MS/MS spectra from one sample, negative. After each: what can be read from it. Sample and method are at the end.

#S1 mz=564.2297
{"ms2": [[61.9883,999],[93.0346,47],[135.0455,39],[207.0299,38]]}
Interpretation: Not annotated. Collision energy 27.5.

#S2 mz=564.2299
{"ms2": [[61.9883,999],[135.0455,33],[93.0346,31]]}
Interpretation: Formula only (level 4): ion C24H38NO14-; adduct uncertain. Collision energy 27.5.

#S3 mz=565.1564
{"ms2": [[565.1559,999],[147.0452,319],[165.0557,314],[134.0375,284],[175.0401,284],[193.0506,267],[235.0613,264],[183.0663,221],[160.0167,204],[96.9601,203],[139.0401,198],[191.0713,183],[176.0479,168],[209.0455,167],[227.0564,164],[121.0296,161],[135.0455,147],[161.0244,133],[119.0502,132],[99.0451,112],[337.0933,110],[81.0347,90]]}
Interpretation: Ion formula C26H29O14-; adduct and structure open. Estimated probability 1.00. Collision energy 27.5.
Peak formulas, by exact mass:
- 81.0347: C5H5O-
- 99.0451: C5H7O2-
- 119.0502: C8H7O-
- 121.0296: C7H5O2-
- 134.0375: C8H6O2-•
- 135.0455: C8H7O2-
- 139.0401: C7H7O3-
- 147.0452: C9H7O2-
- 161.0244: C9H5O3-
- 165.0557: C9H9O3-
- 175.0401: C10H7O3-
- 176.0479: C10H8O3-•
- 183.0663: C9H11O4-
- 191.0713: C11H11O3-
- 193.0506: C10H9O4-
- 209.0455: C10H9O5-
- 227.0564: C10H11O6-
- 235.0613: C12H11O5-
- 337.0933: C16H17O8-
- 565.1559: C26H29O14- (precursor)

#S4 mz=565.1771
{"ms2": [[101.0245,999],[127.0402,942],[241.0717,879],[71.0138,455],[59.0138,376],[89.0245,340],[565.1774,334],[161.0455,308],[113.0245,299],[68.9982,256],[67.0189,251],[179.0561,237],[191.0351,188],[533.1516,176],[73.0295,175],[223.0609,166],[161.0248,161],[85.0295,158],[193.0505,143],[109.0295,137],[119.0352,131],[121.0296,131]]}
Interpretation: Ion formula C23H33O16-; adduct and structure open. Estimated probability 1.00. Collision energy 27.5.
Peak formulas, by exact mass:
- 59.0138: C2H3O2-
- 67.0189: C4H3O-
- 68.9982: C3HO2-
- 71.0138: C3H3O2-
- 73.0295: C3H5O2-
- 85.0295: C4H5O2-
- 89.0245: C3H5O3-
- 101.0245: C4H5O3-
- 109.0295: C6H5O2-
- 113.0245: C5H5O3-
- 119.0352: C4H7O4-
- 121.0296: C7H5O2-
- 127.0402: C6H7O3-
- 161.0248: C9H5O3-
- 161.0455: C6H9O5-
- 179.0561: C6H11O6-
- 191.0351: C10H7O4-
- 193.0505: C10H9O4-
- 223.0609: C11H11O5-
- 241.0717: C11H13O6-
- 533.1516: C22H29O15-
- 565.1774: C23H33O16- (precursor)

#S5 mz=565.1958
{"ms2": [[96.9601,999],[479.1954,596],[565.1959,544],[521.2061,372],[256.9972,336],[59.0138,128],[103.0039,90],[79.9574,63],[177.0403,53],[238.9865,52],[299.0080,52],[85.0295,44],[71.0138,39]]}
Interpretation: C24H37O13S-; most likely C24H38O13S as [M-H]-. No structure assigned. Estimated probability 0.98. Collision energy 27.5.
Peak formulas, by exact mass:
- 59.0138: C2H3O2-
- 85.0295: C4H5O2-
- 96.9601: HO4S-
- 103.0039: C3H3O4-
- 177.0403: C6H9O6-
- 238.9865: C6H7O8S-
- 256.9972: C6H9O9S-
- 299.0080: C8H11O10S-
- 479.1954: C21H35O10S-
- 521.2061: C23H37O11S-
- 565.1959: C24H37O13S- (precursor)

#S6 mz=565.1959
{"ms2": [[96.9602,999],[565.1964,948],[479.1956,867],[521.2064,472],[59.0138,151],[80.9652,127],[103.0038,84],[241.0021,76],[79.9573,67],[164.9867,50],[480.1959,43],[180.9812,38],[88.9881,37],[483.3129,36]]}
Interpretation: C24H37O13S-; most likely C24H38O13S as [M-H]-. No structure assigned. Estimated probability 0.97. Collision energy 27.5.
Peak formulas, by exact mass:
- 59.0138: C2H3O2-
- 80.9652: HO3S-
- 96.9602: HO4S-
- 103.0038: C3H3O4-
- 164.9867: C4H5O5S-
- 241.0021: C6H9O8S-
- 479.1956: C21H35O10S-
- 521.2064: C23H37O11S-
- 565.1964: C24H37O13S- (precursor)

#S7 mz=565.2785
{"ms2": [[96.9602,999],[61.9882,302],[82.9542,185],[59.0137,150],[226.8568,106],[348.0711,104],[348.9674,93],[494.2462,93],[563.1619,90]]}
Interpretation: Not annotated. Collision energy 27.5.

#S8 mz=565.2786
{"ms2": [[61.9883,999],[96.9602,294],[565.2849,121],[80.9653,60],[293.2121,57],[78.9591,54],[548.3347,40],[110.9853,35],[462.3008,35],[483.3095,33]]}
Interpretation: Unknown. Collision energy 27.5.

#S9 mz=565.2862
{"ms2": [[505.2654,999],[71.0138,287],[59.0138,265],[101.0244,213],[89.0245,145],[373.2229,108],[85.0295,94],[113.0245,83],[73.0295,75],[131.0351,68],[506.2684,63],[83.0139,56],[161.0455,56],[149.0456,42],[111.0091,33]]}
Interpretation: Ion formula C26H45O13-; adduct and structure open. Estimated probability 0.98. Collision energy 27.5.
Peak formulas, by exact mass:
- 59.0138: C2H3O2-
- 71.0138: C3H3O2-
- 73.0295: C3H5O2-
- 83.0139: C4H3O2-
- 85.0295: C4H5O2-
- 89.0245: C3H5O3-
- 101.0244: C4H5O3-
- 113.0245: C5H5O3-
- 131.0351: C5H7O4-
- 149.0456: C5H9O5-
- 161.0455: C6H9O5-
- 373.2229: C19H33O7-
- 505.2654: C24H41O11-

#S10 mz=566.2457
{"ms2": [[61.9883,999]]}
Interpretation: Formula only (level 4): ion C24H40NO14-; adduct uncertain. Collision energy 27.5.

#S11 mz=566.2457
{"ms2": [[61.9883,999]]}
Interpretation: Level 4: C24H40NO14-. Collision energy 27.5.

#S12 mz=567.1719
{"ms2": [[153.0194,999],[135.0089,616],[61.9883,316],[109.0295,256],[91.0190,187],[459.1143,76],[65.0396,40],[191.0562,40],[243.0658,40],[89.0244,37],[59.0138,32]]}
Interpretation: Ion formula C26H31O14-; adduct and structure open. Estimated probability 1.00. Collision energy 27.5.
Peak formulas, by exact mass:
- 65.0396: C5H5-
- 109.0295: C6H5O2-
- 153.0194: C7H5O4-
- 191.0562: C7H11O6-
- 459.1143: C19H23O13-

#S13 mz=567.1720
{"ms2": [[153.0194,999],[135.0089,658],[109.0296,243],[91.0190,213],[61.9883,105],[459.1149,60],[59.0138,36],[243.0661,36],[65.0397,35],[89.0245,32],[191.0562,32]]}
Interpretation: Ion formula C26H31O14-; adduct and structure open. Estimated probability 1.00. Collision energy 27.5.
Peak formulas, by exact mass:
- 109.0296: C6H5O2-
- 153.0194: C7H5O4-
- 459.1149: C19H23O13-

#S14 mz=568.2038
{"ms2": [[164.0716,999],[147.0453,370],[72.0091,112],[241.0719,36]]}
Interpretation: Level 4: C26H34NO13-. Collision energy 27.5.
Peak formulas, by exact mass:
- 72.0091: C2H2NO2-
- 147.0453: C9H7O2-
- 164.0716: C9H10NO2-

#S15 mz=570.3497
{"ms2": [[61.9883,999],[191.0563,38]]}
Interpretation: Level 4: C26H52NO12-. Collision energy 27.5.

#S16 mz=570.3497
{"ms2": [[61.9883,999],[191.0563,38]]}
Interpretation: Formula only (level 4): ion C26H52NO12-; adduct uncertain. Collision energy 27.5.

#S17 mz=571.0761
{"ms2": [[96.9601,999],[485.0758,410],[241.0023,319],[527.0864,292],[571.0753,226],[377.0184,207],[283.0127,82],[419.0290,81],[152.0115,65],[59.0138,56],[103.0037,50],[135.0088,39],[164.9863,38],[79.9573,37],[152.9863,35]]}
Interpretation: C23H23O15S-; most likely C23H24O15S as [M-H]-. No structure assigned. Estimated probability 0.98. Collision energy 27.5.
Peak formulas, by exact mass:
- 59.0138: C2H3O2-
- 96.9601: HO4S-
- 103.0037: C3H3O4-
- 241.0023: C6H9O8S-
- 283.0127: C8H11O9S-
- 377.0184: C13H13O11S-
- 419.0290: C15H15O12S-
- 485.0758: C20H21O12S-
- 527.0864: C22H23O13S-
- 571.0753: C23H23O15S- (precursor)

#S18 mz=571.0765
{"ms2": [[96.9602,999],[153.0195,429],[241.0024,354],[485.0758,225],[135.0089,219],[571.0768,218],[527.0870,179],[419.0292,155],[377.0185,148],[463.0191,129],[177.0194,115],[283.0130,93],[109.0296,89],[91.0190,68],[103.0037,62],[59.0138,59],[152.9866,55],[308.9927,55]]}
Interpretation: C23H23O15S-; most likely C23H24O15S as [M-H]-. No structure assigned. Estimated probability 0.98. Collision energy 27.5.
Peak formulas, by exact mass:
- 59.0138: C2H3O2-
- 96.9602: HO4S-
- 103.0037: C3H3O4-
- 109.0296: C6H5O2-
- 152.9866: C3H5O5S-
- 153.0195: C7H5O4-
- 177.0194: C9H5O4-
- 241.0024: C6H9O8S-
- 283.0130: C8H11O9S-
- 308.9927: C9H9O10S-
- 377.0185: C13H13O11S-
- 419.0292: C15H15O12S-
- 463.0191: C16H15O14S-
- 485.0758: C20H21O12S-
- 527.0870: C22H23O13S-
- 571.0768: C23H23O15S- (precursor)

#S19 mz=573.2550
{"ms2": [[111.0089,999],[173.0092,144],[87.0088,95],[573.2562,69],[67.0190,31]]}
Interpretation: Ion formula C27H41O13-; adduct and structure open. Estimated probability 0.99. Collision energy 27.5.
Peak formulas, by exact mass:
- 87.0088: C3H3O3-
- 111.0089: C5H3O3-
- 173.0092: C6H5O6-
- 573.2562: C27H41O13- (precursor)

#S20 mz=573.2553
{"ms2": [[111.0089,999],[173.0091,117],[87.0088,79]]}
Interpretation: Ion formula C27H41O13-; adduct and structure open. Estimated probability 0.99. Collision energy 27.5.
Peak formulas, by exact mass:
- 87.0088: C3H3O3-
- 111.0089: C5H3O3-
- 173.0091: C6H5O6-

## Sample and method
Study organism: Gardenia jasminoides
Instrument: Q Exactive
Study: Reference metabolome of Gardenia jasminoides, several tissues, redundant spectra removed
